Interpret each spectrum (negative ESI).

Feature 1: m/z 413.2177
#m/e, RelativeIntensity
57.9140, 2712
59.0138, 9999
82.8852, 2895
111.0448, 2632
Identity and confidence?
Ion formula C21H33O8-; adduct and structure open. RT 721 s. Energy setting: 30.
Fragment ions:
59.0138: C2H3O2-
111.0448: C6H7O2-

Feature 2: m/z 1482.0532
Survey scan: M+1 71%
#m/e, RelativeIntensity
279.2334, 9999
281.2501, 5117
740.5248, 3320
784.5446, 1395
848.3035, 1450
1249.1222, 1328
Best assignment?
Ion formula C82H151N2O16P2-; adduct and structure open. Class: Glycerophospholipids. This ion alone may not settle the call. RT 729 s. Energy setting: 30.
Fragment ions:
279.2334: C18H31O2-

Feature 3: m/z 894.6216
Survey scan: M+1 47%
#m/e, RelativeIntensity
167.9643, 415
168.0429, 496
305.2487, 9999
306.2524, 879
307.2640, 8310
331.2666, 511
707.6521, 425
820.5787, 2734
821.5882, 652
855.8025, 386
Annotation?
Ion C50H89NO10P-, likely [M+CH3COO]- of C48H86NO8P; structure open. Class: Glycerophospholipids. RT 747 s. Energy setting: 30.
Fragment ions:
168.0429: C4H11NO4P-
305.2487: C20H33O2-
307.2640: C20H35O2-

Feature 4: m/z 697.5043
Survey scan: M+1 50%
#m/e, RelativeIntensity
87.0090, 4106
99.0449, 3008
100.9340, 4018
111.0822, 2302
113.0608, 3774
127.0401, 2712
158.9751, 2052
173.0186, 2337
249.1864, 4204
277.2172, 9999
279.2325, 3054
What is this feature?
Formula only (level 4): C43H70O7, [M-H]-. RT 752 s. Energy setting: 30.
Fragment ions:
87.0090: C3H3O3-
99.0449: C5H7O2-
111.0822: C7H11O-
113.0608: C6H9O2-
127.0401: C6H7O3-
249.1864: C16H25O2-
277.2172: C18H29O2-
279.2325: C18H31O2-

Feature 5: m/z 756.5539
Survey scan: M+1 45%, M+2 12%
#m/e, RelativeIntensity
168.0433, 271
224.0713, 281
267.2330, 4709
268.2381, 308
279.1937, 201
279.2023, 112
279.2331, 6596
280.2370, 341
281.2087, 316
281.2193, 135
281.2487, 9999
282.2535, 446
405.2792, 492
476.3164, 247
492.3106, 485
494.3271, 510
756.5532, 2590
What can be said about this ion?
Ion C42H79NO8P-, likely [M-H]- of C42H80NO8P; structure open. Class: Glycerophospholipids. RT 773 s. Energy setting: 30.
Fragment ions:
267.2330: C17H31O2-
279.2331: C18H31O2-
281.2487: C18H33O2-
405.2792: C28H37O2-
492.3106: C24H47NO7P-
756.5532: C42H79NO8P- precursor

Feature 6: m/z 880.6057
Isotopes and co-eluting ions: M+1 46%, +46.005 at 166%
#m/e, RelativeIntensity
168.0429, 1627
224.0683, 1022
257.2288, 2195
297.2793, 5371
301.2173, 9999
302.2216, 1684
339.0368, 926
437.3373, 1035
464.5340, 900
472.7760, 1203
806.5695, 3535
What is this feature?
Lipid: PC 19:0_20:5 (C47H84NO8P, [M+CH3COO]-). Chain lengths come from the fragments; sn-positions and double-bond positions are open. RT 789 s. Energy setting: 30.
Fragment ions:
168.0429: C4H11NO4P-
224.0683: C7H15NO5P-
297.2793: C19H37O2-
301.2173: C20H29O2-
806.5695: C46H81NO8P- (loss of C3H6O2)

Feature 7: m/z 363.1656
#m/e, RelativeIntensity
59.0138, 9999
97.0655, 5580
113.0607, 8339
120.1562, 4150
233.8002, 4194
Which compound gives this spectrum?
Ion formula C16H27O9-; adduct and structure open. RT 794 s. Energy setting: 30.
Fragment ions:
59.0138: C2H3O2-
97.0655: C6H9O-
113.0607: C6H9O2-

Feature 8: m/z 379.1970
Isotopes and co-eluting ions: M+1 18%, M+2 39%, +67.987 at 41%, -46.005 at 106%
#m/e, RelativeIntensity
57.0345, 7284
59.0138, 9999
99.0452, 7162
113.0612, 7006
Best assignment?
Ion formula C17H31O9-; adduct and structure open. RT 802 s. Energy setting: 30.
Fragment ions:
57.0345: C3H5O-
59.0138: C2H3O2-
99.0452: C5H7O2-
113.0612: C6H9O2-

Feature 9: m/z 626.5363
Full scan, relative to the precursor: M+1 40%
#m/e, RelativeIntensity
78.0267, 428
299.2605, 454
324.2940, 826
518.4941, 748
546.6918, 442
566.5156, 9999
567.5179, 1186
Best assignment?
Ion C37H72NO6-, likely [M+CH3COO]- of C35H69NO4; structure open. RT 821 s. Energy setting: 30.
Fragment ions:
518.4941: C34H64NO2-
566.5156: C35H68NO4- (loss of C2H4O2)

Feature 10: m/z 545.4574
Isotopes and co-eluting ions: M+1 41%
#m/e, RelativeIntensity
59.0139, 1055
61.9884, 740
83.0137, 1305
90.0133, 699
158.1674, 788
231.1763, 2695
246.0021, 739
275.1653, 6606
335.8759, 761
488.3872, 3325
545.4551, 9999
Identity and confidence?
Ion formula C35H61O4-; adduct and structure open. RT 833 s. Energy setting: 30.
Fragment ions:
59.0139: C2H3O2-
83.0137: C4H3O2-
231.1763: C16H23O-
275.1653: C17H23O3-
488.3872: C31H52O4-•
545.4551: C35H61O4- precursor

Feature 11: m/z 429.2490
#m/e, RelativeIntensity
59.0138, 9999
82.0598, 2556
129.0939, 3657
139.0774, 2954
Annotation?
Ion formula C22H37O8-; adduct and structure open. RT 837 s. Energy setting: 30.
Fragment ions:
59.0138: C2H3O2-
139.0774: C8H11O2-

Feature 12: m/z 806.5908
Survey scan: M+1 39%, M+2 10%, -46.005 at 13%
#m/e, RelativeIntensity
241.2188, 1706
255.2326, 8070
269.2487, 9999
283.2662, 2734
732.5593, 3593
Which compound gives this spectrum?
Ion formula C43H85NO10P-; adduct and structure open. Class: Glycerophospholipids. RT 860 s. Energy setting: 30.
Fragment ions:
255.2326: C16H31O2-
269.2487: C17H33O2-

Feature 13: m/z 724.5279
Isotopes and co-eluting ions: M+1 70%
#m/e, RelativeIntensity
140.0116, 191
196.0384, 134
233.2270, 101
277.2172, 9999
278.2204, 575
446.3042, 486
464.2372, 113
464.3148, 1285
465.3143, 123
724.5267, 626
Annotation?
Ion formula C41H75NO7P-; adduct and structure open. Class: Glycerophospholipids. RT 865 s. Energy setting: 30.
Fragment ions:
277.2172: C18H29O2-
446.3042: C23H45NO5P-
464.3148: C23H47NO6P-
724.5267: C41H75NO7P- precursor

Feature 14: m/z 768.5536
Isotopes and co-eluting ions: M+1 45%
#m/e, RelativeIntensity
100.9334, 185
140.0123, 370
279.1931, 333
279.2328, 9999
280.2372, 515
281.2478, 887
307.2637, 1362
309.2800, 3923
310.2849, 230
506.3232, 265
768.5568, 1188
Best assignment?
Head-group and chain ions give phosphatidylethanolamine: PE 18:2_20:1, C43H80NO8P, [M-H]-. Double-bond positions are not determined. RT 870 s. Energy setting: 30.
Fragment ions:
279.2328: C18H31O2-
281.2478: C18H33O2-
307.2637: C20H35O2-
309.2800: C20H37O2-
768.5568: C43H79NO8P- precursor

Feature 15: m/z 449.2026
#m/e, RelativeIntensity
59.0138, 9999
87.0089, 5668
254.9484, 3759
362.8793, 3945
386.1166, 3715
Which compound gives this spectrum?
Ion formula C20H33O11-; adduct and structure open. This ion alone may not settle the call. RT 875 s. Energy setting: 30.
Fragment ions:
59.0138: C2H3O2-
87.0089: C3H3O3-

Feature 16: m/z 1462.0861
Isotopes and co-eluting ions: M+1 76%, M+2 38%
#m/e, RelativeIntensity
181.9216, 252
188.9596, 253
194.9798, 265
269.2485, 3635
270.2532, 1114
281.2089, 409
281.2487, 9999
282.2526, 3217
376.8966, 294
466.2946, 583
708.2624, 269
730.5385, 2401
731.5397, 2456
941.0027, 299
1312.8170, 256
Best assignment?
Ion formula C80H155N2O16P2-; adduct and structure open. This ion alone may not settle the call. RT 878 s. Energy setting: 30.
Fragment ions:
269.2485: C17H33O2-
281.2089: C12H29N2O5-
281.2487: C18H33O2-
466.2946: C22H45NO7P-

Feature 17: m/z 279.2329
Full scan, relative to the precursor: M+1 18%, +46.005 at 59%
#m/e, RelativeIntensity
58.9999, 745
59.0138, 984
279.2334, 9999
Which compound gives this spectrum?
Ion formula C18H31O2-; adduct and structure open. This ion alone may not settle the call. RT 892 s. Energy setting: 30.
Fragment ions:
59.0138: C2H3O2-
279.2334: C18H31O2- precursor

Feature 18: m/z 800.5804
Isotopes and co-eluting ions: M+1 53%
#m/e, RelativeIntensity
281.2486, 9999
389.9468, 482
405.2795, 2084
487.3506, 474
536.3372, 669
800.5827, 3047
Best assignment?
Ion formula C44H83NO9P-; adduct and structure open. RT 893 s. Energy setting: 30.
Fragment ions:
281.2486: C18H33O2-
405.2795: C28H37O2-
536.3372: C26H51NO8P-
800.5827: C44H83NO9P- precursor

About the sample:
Sample origin: Caenorhabditis elegans
Acquired on: Thermo Orbitrap ID-X Tribrid
Genotype: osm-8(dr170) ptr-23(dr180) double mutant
Method: negative mode lipidomics, C18
Time: day 1 adult
Medium: NGM plates with OP50, 51 mM NaCl
Material: whole worms (day 1 adults)
Sample: chromatography: Reversed phase; Thermo Accucore Vanquish C18+ UHPLC (100 x 2.1mm, 1.5um)
Project: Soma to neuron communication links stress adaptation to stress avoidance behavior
